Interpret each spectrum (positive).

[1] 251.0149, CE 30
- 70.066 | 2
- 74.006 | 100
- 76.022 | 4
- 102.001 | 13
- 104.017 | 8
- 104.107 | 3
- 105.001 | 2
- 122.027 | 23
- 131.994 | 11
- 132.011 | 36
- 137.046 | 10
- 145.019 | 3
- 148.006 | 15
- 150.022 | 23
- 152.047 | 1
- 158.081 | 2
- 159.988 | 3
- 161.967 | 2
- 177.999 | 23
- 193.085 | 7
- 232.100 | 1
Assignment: Tentative composition C7H11N2O4S2+. Eluted at 5.5 min.
Assigned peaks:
74.006 C2H4NS+
102.001 C3H4NOS+
104.017 C3H6NOS+
122.027 C3H8NO2S+
131.994 C4H6NS2+
132.011 C4H6NO2S+
148.006 C4H6NO3S+
150.022 C4H8NO3S+
177.999 C5H8NO2S2+ (C2H3NO2 lost)

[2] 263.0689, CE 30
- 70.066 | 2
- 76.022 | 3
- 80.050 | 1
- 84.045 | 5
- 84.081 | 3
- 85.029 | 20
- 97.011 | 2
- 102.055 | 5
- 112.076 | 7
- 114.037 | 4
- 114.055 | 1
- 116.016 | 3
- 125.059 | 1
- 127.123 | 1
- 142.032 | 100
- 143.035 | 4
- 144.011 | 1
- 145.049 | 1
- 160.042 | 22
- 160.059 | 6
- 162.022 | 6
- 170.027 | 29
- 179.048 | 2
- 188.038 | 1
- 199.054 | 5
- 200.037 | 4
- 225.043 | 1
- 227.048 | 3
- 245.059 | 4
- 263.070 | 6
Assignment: Ion formula C9H15N2O5S+; adduct and structure open. Eluted at 5.5 min.
Ranked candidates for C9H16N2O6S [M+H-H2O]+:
O=C(O)CCC(O)NC(CS)C(=O)NCC(=O)O (in silico), p=0.16
other, p=0.84
Assigned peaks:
84.045 C4H6NO+
85.029 C4H5O2+
102.055 C4H8NO2+
112.076 C6H10NO+
142.032 C6H8NOS+
160.042 C6H10NO2S+
162.022 C5H8NO3S+
170.027 C7H8NO2S+ (C2H7NO3 lost)
199.054 C8H11N2O2S+ (CH2O2 + H2O lost)
200.037 C8H10NO3S+ (CH5NO2 lost)
263.070 C9H15N2O5S+ (precursor)

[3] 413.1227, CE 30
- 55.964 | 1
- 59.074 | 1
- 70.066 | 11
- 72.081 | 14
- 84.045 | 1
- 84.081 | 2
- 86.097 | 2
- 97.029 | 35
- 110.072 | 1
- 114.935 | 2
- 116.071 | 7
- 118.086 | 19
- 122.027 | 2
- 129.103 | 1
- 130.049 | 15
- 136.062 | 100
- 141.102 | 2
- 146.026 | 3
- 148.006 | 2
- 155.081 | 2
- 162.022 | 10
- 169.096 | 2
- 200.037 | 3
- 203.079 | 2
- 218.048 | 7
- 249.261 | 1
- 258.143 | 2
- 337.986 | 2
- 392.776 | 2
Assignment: C15H21N6O6S+; most likely C15H20N6O6S as [M+H]+. No structure assigned. Class: 5'-deoxyribonucleosides. Eluted at 5.5 min.
Ranked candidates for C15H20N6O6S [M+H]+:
CC(=O)NC(CSCC1OC(n2cnc3c(N)ncnc32)C(O)C1O)C(=O)O (in silico), p=0.22
other, p=0.78
Assigned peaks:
70.066 C4H8N+
72.081 C4H10N+
97.029 C5H5O2+
116.071 C5H10NO2+
118.086 C5H12NO2+
130.049 C5H8NO3+
136.062 C5H6N5+
162.022 C5H8NO3S+
218.048 C8H12NO4S+

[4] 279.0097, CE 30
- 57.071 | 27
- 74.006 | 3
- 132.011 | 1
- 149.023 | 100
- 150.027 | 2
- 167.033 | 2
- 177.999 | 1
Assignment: Ion formula C8H11N2O5S2+; adduct and structure open. Another ion of the same compound would help confirm this. Eluted at 5.5 min.
Assigned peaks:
57.071 C4H9+
149.023 C8H5O3+

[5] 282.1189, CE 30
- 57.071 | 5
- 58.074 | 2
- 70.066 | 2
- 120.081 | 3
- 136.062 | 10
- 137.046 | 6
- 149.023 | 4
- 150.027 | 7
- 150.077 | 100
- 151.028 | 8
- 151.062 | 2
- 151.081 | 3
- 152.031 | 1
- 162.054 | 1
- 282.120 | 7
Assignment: Ion formula C11H16N5O4+; adduct and structure open. Class: Purine nucleosides. Eluted at 5.5 min.
Assigned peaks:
57.071 C4H9+
136.062 C5H6N5+
137.046 C5H5N4O+
149.023 C8H5O3+
150.077 C6H8N5+
282.120 C11H16N5O4+ (precursor)

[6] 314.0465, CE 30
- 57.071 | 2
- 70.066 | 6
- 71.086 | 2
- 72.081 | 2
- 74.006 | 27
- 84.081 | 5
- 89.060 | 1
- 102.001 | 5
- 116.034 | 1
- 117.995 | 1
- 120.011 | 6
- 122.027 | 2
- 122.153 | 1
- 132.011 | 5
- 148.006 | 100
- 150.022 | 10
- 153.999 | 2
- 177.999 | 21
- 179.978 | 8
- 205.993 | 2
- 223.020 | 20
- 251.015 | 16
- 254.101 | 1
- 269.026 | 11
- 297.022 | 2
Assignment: Ion formula C8H16N3O6S2+; adduct and structure open. Another ion of the same compound would help confirm this. Eluted at 5.5 min.
Assigned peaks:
70.066 C4H8N+
74.006 C2H4NS+
84.081 C5H10N+
102.001 C3H4NOS+
120.011 C3H6NO2S+
132.011 C4H6NO2S+
148.006 C4H6NO3S+
150.022 C4H8NO3S+
177.999 C5H8NO2S2+
179.978 C4H6NO3S2+
223.020 C6H11N2O3S2+ (C2H5NO3 lost)
251.015 C7H11N2O4S2+ (CH5NO2 lost)
269.026 C7H13N2O5S2+ (CH3NO lost)

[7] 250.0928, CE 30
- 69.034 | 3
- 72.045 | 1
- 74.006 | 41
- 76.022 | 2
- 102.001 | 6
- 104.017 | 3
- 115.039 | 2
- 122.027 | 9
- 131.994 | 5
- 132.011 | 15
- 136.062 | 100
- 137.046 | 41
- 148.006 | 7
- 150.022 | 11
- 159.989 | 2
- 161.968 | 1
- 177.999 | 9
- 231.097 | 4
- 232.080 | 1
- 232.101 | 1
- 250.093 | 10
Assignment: Ion formula C10H12N5O3+; adduct and structure open. Another ion of the same compound would help confirm this. Eluted at 5.6 min.
Assigned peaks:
136.062 C5H6N5+
137.046 C5H5N4O+
250.093 C10H12N5O3+ (precursor)

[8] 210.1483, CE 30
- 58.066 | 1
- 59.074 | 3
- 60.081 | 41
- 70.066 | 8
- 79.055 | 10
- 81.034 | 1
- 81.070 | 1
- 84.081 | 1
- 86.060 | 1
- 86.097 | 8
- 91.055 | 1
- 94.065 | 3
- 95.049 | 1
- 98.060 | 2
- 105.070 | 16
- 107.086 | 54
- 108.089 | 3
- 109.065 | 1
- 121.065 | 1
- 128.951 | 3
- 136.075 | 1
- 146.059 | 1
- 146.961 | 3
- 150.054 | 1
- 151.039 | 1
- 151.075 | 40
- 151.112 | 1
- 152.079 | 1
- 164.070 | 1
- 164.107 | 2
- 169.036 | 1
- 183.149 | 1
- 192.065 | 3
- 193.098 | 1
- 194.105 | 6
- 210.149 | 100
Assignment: Ion formula C12H20NO2+; adduct and structure open. Eluted at 5.6 min.
Assigned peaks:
60.081 C3H10N+
70.066 C4H8N+
79.055 C6H7+
86.097 C5H12N+
94.065 C6H8N+
98.060 C5H8NO+
105.070 C8H9+
107.086 C8H11+
151.075 C9H11O2+ (C3H9N lost)
164.107 C10H14NO+ (C2H6O lost)
210.149 C12H20NO2+ (precursor)

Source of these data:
Source: Mus musculus
Instrument: Thermo Q Exactive Orbitrap
Study design: Mice underwent unilateral renal ischemia-reperfusion (UIR) or sham surgery, then received FG4592 or vehicle daily for 18 days. Kidney metabolomes at day 21 were compared to study the AKI to CKD transition and the effect of FG4592.
Strain: C57BL/6
Treatment: unilateral ischemia-reperfusion (UIR)
Time: day 21 after surgery
Method: positive mode
Material: kidney
Data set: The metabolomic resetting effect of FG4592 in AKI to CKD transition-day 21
